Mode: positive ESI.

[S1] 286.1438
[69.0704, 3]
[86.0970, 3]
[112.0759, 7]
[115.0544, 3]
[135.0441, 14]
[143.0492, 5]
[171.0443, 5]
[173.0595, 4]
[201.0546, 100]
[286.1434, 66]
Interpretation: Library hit: Piperine; C17H19NO3; [M+H]+; O=C(C=CC=Cc1ccc2c(c1)OCO2)N1CCCCC1. Belongs to Alkaloids and derivatives. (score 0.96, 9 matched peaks). Observed at 238 s.
Fragment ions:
  286.1434 = C17H20NO3+ (precursor)
  201.0546 = C12H9O3+ loss of C5H11N
  173.0595 = C11H9O2+
  171.0443 = C11H7O2+
  143.0492 = C10H7O+
  135.0441 = C8H7O2+
  115.0544 = C9H7+
  112.0759 = C6H10NO+
  86.0970 = C5H12N+

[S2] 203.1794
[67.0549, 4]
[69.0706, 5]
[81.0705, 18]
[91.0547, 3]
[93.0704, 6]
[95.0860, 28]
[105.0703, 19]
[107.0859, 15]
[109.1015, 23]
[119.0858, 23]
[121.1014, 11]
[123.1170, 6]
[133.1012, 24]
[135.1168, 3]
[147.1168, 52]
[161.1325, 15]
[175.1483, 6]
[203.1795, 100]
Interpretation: The ion is C15H23+. Estimated probability 1.00. Observed at 251 s.
Fragment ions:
  203.1795 = C15H23+ (precursor)
  175.1483 = C13H19+ loss of C2H4
  161.1325 = C12H17+ loss of C3H6
  147.1168 = C11H15+ loss of C4H8
  135.1168 = C10H15+ loss of C5H8
  133.1012 = C10H13+ loss of C5H10
  123.1170 = C9H15+ loss of C6H8
  121.1014 = C9H13+ loss of C6H10
  119.0858 = C9H11+ loss of C6H12
  109.1015 = C8H13+ loss of C7H10
  107.0859 = C8H11+ loss of C7H12
  105.0703 = C8H9+ loss of C7H14
  95.0860 = C7H11+
  93.0704 = C7H9+
  91.0547 = C7H7+
  81.0705 = C6H9+
  69.0706 = C5H9+
  67.0549 = C5H7+

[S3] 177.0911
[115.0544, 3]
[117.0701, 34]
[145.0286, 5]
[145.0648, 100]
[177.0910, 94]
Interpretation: The ion is C11H13O2+. Estimated probability 1.00. Observed at 253 s.
Fragment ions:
  177.0910 = C11H13O2+ (precursor)
  145.0648 = C10H9O+ loss of CH4O
  117.0701 = C9H9+ loss of C2H4O2

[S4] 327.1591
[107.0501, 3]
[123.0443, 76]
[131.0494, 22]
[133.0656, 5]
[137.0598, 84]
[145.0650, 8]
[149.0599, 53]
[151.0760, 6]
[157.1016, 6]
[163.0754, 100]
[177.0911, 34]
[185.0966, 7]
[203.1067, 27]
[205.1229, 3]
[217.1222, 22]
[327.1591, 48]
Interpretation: The ion is C20H23O4+. Estimated probability 1.00. Observed at 254 s.
Fragment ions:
  327.1591 = C20H23O4+ (precursor)
  217.1222 = C14H17O2+
  203.1067 = C13H15O2+
  185.0966 = C13H13O+
  177.0911 = C11H13O2+
  163.0754 = C10H11O2+
  157.1016 = C12H13+
  151.0760 = C9H11O2+
  149.0599 = C9H9O2+
  145.0650 = C10H9O+
  133.0656 = C9H9O+
  131.0494 = C9H7O+
  123.0443 = C7H7O2+

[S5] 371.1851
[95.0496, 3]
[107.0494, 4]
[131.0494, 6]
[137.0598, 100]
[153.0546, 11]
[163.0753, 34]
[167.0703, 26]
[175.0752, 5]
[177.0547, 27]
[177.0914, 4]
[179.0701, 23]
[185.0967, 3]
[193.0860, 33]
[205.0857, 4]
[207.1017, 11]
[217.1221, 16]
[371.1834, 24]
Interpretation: The ion is C22H27O5+. Estimated probability 1.00. Observed at 255 s.
Fragment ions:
  371.1834 = C22H27O5+ (precursor)
  217.1221 = C14H17O2+
  207.1017 = C12H15O3+
  193.0860 = C11H13O3+
  179.0701 = C10H11O3+
  177.0914 = C11H13O2+
  177.0547 = C10H9O3+
  175.0752 = C11H11O2+
  167.0703 = C9H11O3+
  163.0753 = C10H11O2+
  153.0546 = C8H9O3+
  131.0494 = C9H7O+

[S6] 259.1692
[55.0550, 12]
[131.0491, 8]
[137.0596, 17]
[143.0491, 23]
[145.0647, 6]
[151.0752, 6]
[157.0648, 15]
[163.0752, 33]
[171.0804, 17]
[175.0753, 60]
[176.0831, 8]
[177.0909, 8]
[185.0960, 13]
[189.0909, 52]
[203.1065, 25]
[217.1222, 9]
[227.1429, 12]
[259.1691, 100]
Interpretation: The ion is C17H23O2+. Estimated probability 1.00. Observed at 257 s.
Fragment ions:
  259.1691 = C17H23O2+ (precursor)
  227.1429 = C16H19O+ loss of CH4O
  217.1222 = C14H17O2+ loss of C3H6
  203.1065 = C13H15O2+ loss of C4H8
  189.0909 = C12H13O2+ loss of C5H10
  185.0960 = C13H13O+ loss of C4H10O
  177.0909 = C11H13O2+ loss of C6H10
  176.0831 = C11H12O2+•
  175.0753 = C11H11O2+ loss of C6H12
  171.0804 = C12H11O+ loss of C5H12O
  163.0752 = C10H11O2+ loss of C7H12
  157.0648 = C11H9O+
  151.0752 = C9H11O2+
  145.0647 = C10H9O+
  143.0491 = C10H7O+
  131.0491 = C9H7O+
  55.0550 = C4H7+

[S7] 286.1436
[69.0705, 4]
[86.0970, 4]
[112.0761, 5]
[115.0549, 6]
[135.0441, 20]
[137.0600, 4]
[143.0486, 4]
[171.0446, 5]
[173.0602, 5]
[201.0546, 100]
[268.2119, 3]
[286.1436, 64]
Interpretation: [M+H]+ of Piperine (C17H19NO3); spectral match. O=C(C=CC=Cc1ccc2c(c1)OCO2)N1CCCCC1. Class: Alkaloids and derivatives. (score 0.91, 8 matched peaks). Observed at 263 s.
Fragment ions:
  286.1436 = C17H20NO3+ (precursor)
  201.0546 = C12H9O3+ loss of C5H11N
  173.0602 = C11H9O2+
  171.0446 = C11H7O2+
  143.0486 = C10H7O+
  135.0441 = C8H7O2+
  115.0549 = C9H7+
  112.0761 = C6H10NO+
  86.0970 = C5H12N+

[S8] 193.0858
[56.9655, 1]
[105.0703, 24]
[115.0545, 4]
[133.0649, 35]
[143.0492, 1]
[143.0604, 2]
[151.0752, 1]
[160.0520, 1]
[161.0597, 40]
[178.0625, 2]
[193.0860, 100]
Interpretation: The ion is C11H13O3+. Likely class: Phenols. Estimated probability 1.00. Observed at 264 s.
Fragment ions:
  193.0860 = C11H13O3+ (precursor)
  161.0597 = C10H9O2+ loss of CH4O
  133.0649 = C9H9O+ loss of C2H4O2
  115.0545 = C9H7+ loss of C2H6O3
  105.0703 = C8H9+ loss of C3H4O3

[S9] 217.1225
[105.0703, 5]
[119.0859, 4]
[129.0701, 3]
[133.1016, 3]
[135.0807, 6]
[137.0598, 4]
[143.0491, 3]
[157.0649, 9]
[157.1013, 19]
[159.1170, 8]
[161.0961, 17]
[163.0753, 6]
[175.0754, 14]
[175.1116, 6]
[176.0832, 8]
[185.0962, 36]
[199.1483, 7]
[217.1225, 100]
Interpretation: The ion is C14H17O2+. Estimated probability 1.00. Observed at 264 s.
Fragment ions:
  217.1225 = C14H17O2+ (precursor)
  185.0962 = C13H13O+ loss of CH4O
  176.0832 = C11H12O2+•
  175.1116 = C12H15O+ loss of C2H2O
  175.0754 = C11H11O2+ loss of C3H6
  163.0753 = C10H11O2+ loss of C4H6
  161.0961 = C11H13O+ loss of C3H4O
  159.1170 = C12H15+ loss of C2H2O2
  157.1013 = C12H13+ loss of C2H4O2
  157.0649 = C11H9O+ loss of C3H8O
  143.0491 = C10H7O+ loss of C4H10O
  135.0807 = C9H11O+ loss of C5H6O
  133.1016 = C10H13+ loss of C4H4O2
  129.0701 = C10H9+ loss of C4H8O2
  119.0859 = C9H11+ loss of C5H6O2
  105.0703 = C8H9+

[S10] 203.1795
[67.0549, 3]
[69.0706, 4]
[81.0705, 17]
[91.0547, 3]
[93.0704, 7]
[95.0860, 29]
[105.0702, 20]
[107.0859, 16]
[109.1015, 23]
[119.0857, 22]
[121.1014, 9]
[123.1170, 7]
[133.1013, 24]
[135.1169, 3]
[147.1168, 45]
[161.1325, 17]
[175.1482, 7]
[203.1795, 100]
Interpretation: The ion is C15H23+. Estimated probability 1.00. Observed at 267 s.
Fragment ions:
  203.1795 = C15H23+ (precursor)
  175.1482 = C13H19+ loss of C2H4
  161.1325 = C12H17+ loss of C3H6
  147.1168 = C11H15+ loss of C4H8
  135.1169 = C10H15+ loss of C5H8
  133.1013 = C10H13+ loss of C5H10
  123.1170 = C9H15+ loss of C6H8
  121.1014 = C9H13+ loss of C6H10
  119.0857 = C9H11+ loss of C6H12
  109.1015 = C8H13+ loss of C7H10
  107.0859 = C8H11+ loss of C7H12
  105.0702 = C8H9+ loss of C7H14
  95.0860 = C7H11+
  93.0704 = C7H9+
  91.0547 = C7H7+
  81.0705 = C6H9+
  69.0706 = C5H9+
  67.0549 = C5H7+

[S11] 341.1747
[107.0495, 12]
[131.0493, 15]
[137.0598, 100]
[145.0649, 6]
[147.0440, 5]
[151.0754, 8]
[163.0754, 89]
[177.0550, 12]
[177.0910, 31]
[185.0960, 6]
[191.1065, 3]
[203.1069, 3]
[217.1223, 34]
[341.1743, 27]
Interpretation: Level 3: related to the [M+H-2H2O]+ ion of Secoisolariciresinol, COc1cc(CC(CO)C(CO)Cc2ccc(O)c(OC)c2)ccc1O, with +CH2 (+14.0157 Da). Ion formula C21H25O4+. The link is tentative. Observed at 272 s.
Fragment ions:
  341.1743 = C21H25O4+ (precursor)
  217.1223 = C14H17O2+
  203.1069 = C13H15O2+
  191.1065 = C12H15O2+
  185.0960 = C13H13O+
  177.0910 = C11H13O2+
  163.0754 = C10H11O2+
  151.0754 = C9H11O2+
  145.0649 = C10H9O+
  131.0493 = C9H7O+
  107.0495 = C7H7O+

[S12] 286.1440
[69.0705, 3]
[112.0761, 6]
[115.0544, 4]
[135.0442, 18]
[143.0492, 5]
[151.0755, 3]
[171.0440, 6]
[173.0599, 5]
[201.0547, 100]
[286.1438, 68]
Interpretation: Level 2: Piperine | C17H19NO3 | [M+H]+ | O=C(C=CC=Cc1ccc2c(c1)OCO2)N1CCCCC1. Compound class: Alkaloids and derivatives. Observed at 278 s.
Fragment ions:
  286.1438 = C17H20NO3+ (precursor)
  201.0547 = C12H9O3+ loss of C5H11N
  173.0599 = C11H9O2+
  171.0440 = C11H7O2+
  143.0492 = C10H7O+
  135.0442 = C8H7O2+
  115.0544 = C9H7+
  112.0761 = C6H10NO+
  69.0705 = C5H9+

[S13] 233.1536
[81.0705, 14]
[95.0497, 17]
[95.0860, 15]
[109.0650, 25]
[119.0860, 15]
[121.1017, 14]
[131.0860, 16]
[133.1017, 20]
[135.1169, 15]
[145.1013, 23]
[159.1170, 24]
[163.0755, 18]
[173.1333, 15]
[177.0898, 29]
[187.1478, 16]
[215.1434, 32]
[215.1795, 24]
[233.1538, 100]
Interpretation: The ion is C15H21O2+. Estimated probability 1.00. Observed at 280 s.
Fragment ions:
  233.1538 = C15H21O2+ (precursor)
  215.1434 = C15H19O+ loss of H2O
  187.1478 = C14H19+ loss of CH2O2
  173.1333 = C13H17+ loss of C2H4O2
  163.0755 = C10H11O2+ loss of C5H10
  159.1170 = C12H15+ loss of C3H6O2
  145.1013 = C11H13+ loss of C4H8O2
  135.1169 = C10H15+ loss of C5H6O2
  133.1017 = C10H13+
  131.0860 = C10H11+
  121.1017 = C9H13+
  119.0860 = C9H11+
  109.0650 = C7H9O+
  95.0860 = C7H11+
  95.0497 = C6H7O+
  81.0705 = C6H9+

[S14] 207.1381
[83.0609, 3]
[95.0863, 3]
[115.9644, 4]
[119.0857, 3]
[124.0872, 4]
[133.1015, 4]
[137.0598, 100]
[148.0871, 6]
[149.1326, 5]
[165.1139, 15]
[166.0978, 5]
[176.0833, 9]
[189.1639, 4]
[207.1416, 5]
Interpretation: The ion is C13H19O2+. Estimated probability 0.99. Observed at 281 s.
Fragment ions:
  149.1326 = C11H17+ loss of C2H2O2

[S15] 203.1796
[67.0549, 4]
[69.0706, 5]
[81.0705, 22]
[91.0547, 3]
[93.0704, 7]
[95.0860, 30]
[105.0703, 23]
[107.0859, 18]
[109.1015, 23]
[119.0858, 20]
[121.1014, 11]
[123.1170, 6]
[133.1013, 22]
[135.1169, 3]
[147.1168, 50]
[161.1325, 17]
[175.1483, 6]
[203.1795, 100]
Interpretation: The ion is C15H23+. Estimated probability 1.00. Observed at 283 s.
Fragment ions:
  203.1795 = C15H23+ (precursor)
  175.1483 = C13H19+ loss of C2H4
  161.1325 = C12H17+ loss of C3H6
  147.1168 = C11H15+ loss of C4H8
  135.1169 = C10H15+ loss of C5H8
  133.1013 = C10H13+ loss of C5H10
  123.1170 = C9H15+ loss of C6H8
  121.1014 = C9H13+ loss of C6H10
  119.0858 = C9H11+ loss of C6H12
  109.1015 = C8H13+ loss of C7H10
  107.0859 = C8H11+ loss of C7H12
  105.0703 = C8H9+ loss of C7H14
  95.0860 = C7H11+
  93.0704 = C7H9+
  91.0547 = C7H7+
  81.0705 = C6H9+
  69.0706 = C5H9+
  67.0549 = C5H7+

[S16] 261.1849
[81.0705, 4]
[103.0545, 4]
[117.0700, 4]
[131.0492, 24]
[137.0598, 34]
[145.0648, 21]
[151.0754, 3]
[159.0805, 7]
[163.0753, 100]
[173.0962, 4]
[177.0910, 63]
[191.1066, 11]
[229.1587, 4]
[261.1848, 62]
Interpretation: The ion is C17H25O2+. Likely class: Phenols. Estimated probability 1.00. Observed at 289 s.
Fragment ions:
  261.1848 = C17H25O2+ (precursor)
  229.1587 = C16H21O+ loss of CH4O
  191.1066 = C12H15O2+ loss of C5H10
  177.0910 = C11H13O2+ loss of C6H12
  173.0962 = C12H13O+ loss of C5H12O
  163.0753 = C10H11O2+ loss of C7H14
  159.0805 = C11H11O+
  145.0648 = C10H9O+
  131.0492 = C9H7O+
  117.0700 = C9H9+

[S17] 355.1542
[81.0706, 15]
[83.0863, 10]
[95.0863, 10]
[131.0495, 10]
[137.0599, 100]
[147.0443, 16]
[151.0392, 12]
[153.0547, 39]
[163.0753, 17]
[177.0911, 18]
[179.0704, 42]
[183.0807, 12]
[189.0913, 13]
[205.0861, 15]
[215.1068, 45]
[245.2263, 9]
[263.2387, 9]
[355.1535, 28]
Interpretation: The ion is C21H23O5+. Estimated probability 0.99. Observed at 292 s.
Fragment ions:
  355.1535 = C21H23O5+ (precursor)
  215.1068 = C14H15O2+
  205.0861 = C12H13O3+
  189.0913 = C12H13O2+
  183.0807 = C13H11O+
  179.0704 = C10H11O3+
  177.0911 = C11H13O2+
  163.0753 = C10H11O2+
  153.0547 = C8H9O3+
  151.0392 = C8H7O3+
  147.0443 = C9H7O2+
  131.0495 = C9H7O+
  95.0863 = C7H11+
  83.0863 = C6H11+
  81.0706 = C6H9+

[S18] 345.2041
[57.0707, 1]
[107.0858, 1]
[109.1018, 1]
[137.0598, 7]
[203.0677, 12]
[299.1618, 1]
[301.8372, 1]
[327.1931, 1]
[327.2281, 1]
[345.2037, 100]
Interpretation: Ion C19H30NaO4+, likely [M+Na]+ of C19H30O4; structure open. Likely class: Phenols. Estimated probability 0.98. Observed at 293 s.
Fragment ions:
  345.2037 = C19H30NaO4+ (precursor)
  327.1931 = C19H28NaO3+ loss of H2O
  299.1618 = C17H24NaO3+ loss of C2H6O
  203.0677 = C10H12NaO3+
  109.1018 = C8H13+
  107.0858 = C8H11+
  57.0707 = C4H9+
Ranked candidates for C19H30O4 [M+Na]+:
  3-hydroxy-1-(4-hydroxy-3-methoxyphenyl)dodecan-5-one, CCCCCCCC(=O)CC(O)CCc1ccc(O)c(OC)c1 (in silico) (14%)
  CCCCCCCC(=O)CC(O)CCc1ccc(OC)c(O)c1 (in silico) (3%)
  none of these (83%)

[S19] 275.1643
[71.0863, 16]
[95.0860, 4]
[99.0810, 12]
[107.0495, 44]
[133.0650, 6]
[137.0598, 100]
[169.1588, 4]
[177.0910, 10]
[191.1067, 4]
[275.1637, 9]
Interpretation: The ion is C17H23O3+. Likely class: Phenols. Estimated probability 0.99. Observed at 294 s.
Fragment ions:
  275.1637 = C17H23O3+ (precursor)
  177.0910 = C11H13O2+ loss of C6H10O
  133.0650 = C9H9O+
  107.0495 = C7H7O+
  99.0810 = C6H11O+
  71.0863 = C5H11+

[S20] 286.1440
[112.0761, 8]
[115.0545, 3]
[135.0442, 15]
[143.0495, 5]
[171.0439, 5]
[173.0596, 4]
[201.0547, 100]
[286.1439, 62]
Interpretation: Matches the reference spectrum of Piperine. Formula C17H19NO3, ion [M+H]+, structure O=C(C=CC=Cc1ccc2c(c1)OCO2)N1CCCCC1. Class: Alkaloids and derivatives. Observed at 294 s.
Fragment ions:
  286.1439 = C17H20NO3+ (precursor)
  201.0547 = C12H9O3+ loss of C5H11N
  173.0596 = C11H9O2+
  171.0439 = C11H7O2+
  143.0495 = C10H7O+
  135.0442 = C8H7O2+
  115.0545 = C9H7+
  112.0761 = C6H10NO+

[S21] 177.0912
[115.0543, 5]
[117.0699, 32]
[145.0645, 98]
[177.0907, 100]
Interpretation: The ion is C11H13O2+. May be an in-source fragment. Estimated probability 1.00. Observed at 294 s.
Fragment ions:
  177.0907 = C11H13O2+ (precursor)
  145.0645 = C10H9O+ loss of CH4O
  117.0699 = C9H9+ loss of C2H4O2
  115.0543 = C9H7+ loss of C2H6O2

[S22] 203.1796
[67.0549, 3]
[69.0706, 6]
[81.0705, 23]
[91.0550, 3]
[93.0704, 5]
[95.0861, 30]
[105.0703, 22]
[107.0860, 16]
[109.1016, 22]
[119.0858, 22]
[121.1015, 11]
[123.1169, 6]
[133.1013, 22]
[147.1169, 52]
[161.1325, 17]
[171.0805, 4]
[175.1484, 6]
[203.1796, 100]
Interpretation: The ion is C15H23+. Estimated probability 1.00. Observed at 302 s.
Fragment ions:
  203.1796 = C15H23+ (precursor)
  175.1484 = C13H19+ loss of C2H4
  161.1325 = C12H17+ loss of C3H6
  147.1169 = C11H15+ loss of C4H8
  133.1013 = C10H13+ loss of C5H10
  123.1169 = C9H15+ loss of C6H8
  121.1015 = C9H13+ loss of C6H10
  119.0858 = C9H11+ loss of C6H12
  109.1016 = C8H13+ loss of C7H10
  107.0860 = C8H11+ loss of C7H12
  105.0703 = C8H9+ loss of C7H14
  95.0861 = C7H11+
  93.0704 = C7H9+
  91.0550 = C7H7+
  81.0705 = C6H9+
  69.0706 = C5H9+
  67.0549 = C5H7+

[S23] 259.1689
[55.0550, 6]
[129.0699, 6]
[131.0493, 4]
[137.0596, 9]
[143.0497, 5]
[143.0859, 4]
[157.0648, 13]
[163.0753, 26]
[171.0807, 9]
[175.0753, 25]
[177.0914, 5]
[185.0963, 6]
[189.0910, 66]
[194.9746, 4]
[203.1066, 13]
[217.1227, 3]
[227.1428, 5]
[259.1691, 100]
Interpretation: The ion is C17H23O2+. Estimated probability 1.00. Observed at 302 s.
Fragment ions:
  259.1691 = C17H23O2+ (precursor)
  227.1428 = C16H19O+ loss of CH4O
  217.1227 = C14H17O2+ loss of C3H6
  203.1066 = C13H15O2+ loss of C4H8
  189.0910 = C12H13O2+ loss of C5H10
  185.0963 = C13H13O+ loss of C4H10O
  177.0914 = C11H13O2+ loss of C6H10
  175.0753 = C11H11O2+ loss of C6H12
  171.0807 = C12H11O+ loss of C5H12O
  163.0753 = C10H11O2+ loss of C7H12
  157.0648 = C11H9O+
  143.0859 = C11H11+
  143.0497 = C10H7O+
  131.0493 = C9H7O+
  129.0699 = C10H9+
  55.0550 = C4H7+

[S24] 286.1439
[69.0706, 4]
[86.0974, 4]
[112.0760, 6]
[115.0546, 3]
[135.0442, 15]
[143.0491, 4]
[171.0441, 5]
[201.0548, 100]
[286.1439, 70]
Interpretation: [M+H]+ of Piperine (C17H19NO3); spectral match. O=C(C=CC=Cc1ccc2c(c1)OCO2)N1CCCCC1. Compound class: Alkaloids and derivatives. Observed at 309 s.
Fragment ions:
  286.1439 = C17H20NO3+ (precursor)
  201.0548 = C12H9O3+ loss of C5H11N
  171.0441 = C11H7O2+
  143.0491 = C10H7O+
  135.0442 = C8H7O2+
  115.0546 = C9H7+
  112.0760 = C6H10NO+
  86.0974 = C5H12N+
  69.0706 = C5H9+

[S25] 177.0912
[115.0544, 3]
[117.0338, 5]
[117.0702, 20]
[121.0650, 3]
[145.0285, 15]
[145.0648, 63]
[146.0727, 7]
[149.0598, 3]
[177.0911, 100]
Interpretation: The ion is C11H13O2+. Estimated probability 1.00. Observed at 310 s.
Fragment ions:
  177.0911 = C11H13O2+ (precursor)
  149.0598 = C9H9O2+ loss of C2H4
  146.0727 = C10H10O+•
  145.0648 = C10H9O+ loss of CH4O
  121.0650 = C8H9O+ loss of C3H4O
  117.0702 = C9H9+ loss of C2H4O2
  117.0338 = C8H5O+ loss of C3H8O
  115.0544 = C9H7+ loss of C2H6O2

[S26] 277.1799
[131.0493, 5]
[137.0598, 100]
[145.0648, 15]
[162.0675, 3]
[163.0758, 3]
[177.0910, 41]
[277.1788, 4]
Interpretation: [M+H-H2O]+, C17H26O4, CCCCCC(O)CC(=O)CCc1ccc(O)c(OC)c1, 6-Gingerol [level 2]. Class: Benzenoids > Phenols. Observed at 315 s.
Fragment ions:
  277.1788 = C17H25O3+ (precursor)
  177.0910 = C11H13O2+
  145.0648 = C10H9O+

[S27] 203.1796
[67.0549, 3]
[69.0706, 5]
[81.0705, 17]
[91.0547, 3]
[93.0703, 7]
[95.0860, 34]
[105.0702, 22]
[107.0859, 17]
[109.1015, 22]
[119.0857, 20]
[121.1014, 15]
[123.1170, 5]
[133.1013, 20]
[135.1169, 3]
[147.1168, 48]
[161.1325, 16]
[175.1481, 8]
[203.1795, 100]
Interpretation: The ion is C15H23+. Estimated probability 1.00. Observed at 317 s.
Fragment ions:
  203.1795 = C15H23+ (precursor)
  175.1481 = C13H19+ loss of C2H4
  161.1325 = C12H17+ loss of C3H6
  147.1168 = C11H15+ loss of C4H8
  135.1169 = C10H15+ loss of C5H8
  133.1013 = C10H13+ loss of C5H10
  123.1170 = C9H15+ loss of C6H8
  121.1014 = C9H13+ loss of C6H10
  119.0857 = C9H11+ loss of C6H12
  109.1015 = C8H13+ loss of C7H10
  107.0859 = C8H11+ loss of C7H12
  105.0702 = C8H9+ loss of C7H14
  95.0860 = C7H11+
  93.0703 = C7H9+
  91.0547 = C7H7+
  81.0705 = C6H9+
  69.0706 = C5H9+
  67.0549 = C5H7+

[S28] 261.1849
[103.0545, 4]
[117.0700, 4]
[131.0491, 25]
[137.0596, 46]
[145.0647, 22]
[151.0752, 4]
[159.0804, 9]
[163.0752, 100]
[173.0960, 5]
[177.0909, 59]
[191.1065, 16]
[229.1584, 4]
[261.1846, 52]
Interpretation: The ion is C17H25O2+. Likely class: Phenols. Estimated probability 1.00. Observed at 318 s.
Fragment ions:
  261.1846 = C17H25O2+ (precursor)
  229.1584 = C16H21O+ loss of CH4O
  191.1065 = C12H15O2+ loss of C5H10
  177.0909 = C11H13O2+ loss of C6H12
  173.0960 = C12H13O+ loss of C5H12O
  163.0752 = C10H11O2+ loss of C7H14
  159.0804 = C11H11O+
  151.0752 = C9H11O2+
  145.0647 = C10H9O+
  131.0491 = C9H7O+
  117.0700 = C9H9+

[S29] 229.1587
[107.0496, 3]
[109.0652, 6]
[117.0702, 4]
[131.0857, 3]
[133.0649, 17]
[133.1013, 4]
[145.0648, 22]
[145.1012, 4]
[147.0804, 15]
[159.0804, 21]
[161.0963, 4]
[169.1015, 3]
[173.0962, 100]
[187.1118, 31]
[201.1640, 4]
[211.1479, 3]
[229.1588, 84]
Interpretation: The ion is C16H21O+. Estimated probability 0.99. Observed at 319 s.
Fragment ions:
  229.1588 = C16H21O+ (precursor)
  187.1118 = C13H15O+ loss of C3H6
  173.0962 = C12H13O+ loss of C4H8
  159.0804 = C11H11O+ loss of C5H10
  147.0804 = C10H11O+ loss of C6H10
  145.1012 = C11H13+ loss of C5H8O
  145.0648 = C10H9O+ loss of C6H12
  133.1013 = C10H13+ loss of C6H8O
  133.0649 = C9H9O+ loss of C7H12
  109.0652 = C7H9O+

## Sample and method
Species named by the depositors: Homo sapiens
MS platform: Q Exactive
Material: food: ginger
Method: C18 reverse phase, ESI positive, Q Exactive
Extract: methanol-water (1:1)
Title: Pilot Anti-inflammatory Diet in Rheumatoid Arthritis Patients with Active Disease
Tags: rheumatoid arthritis, diet
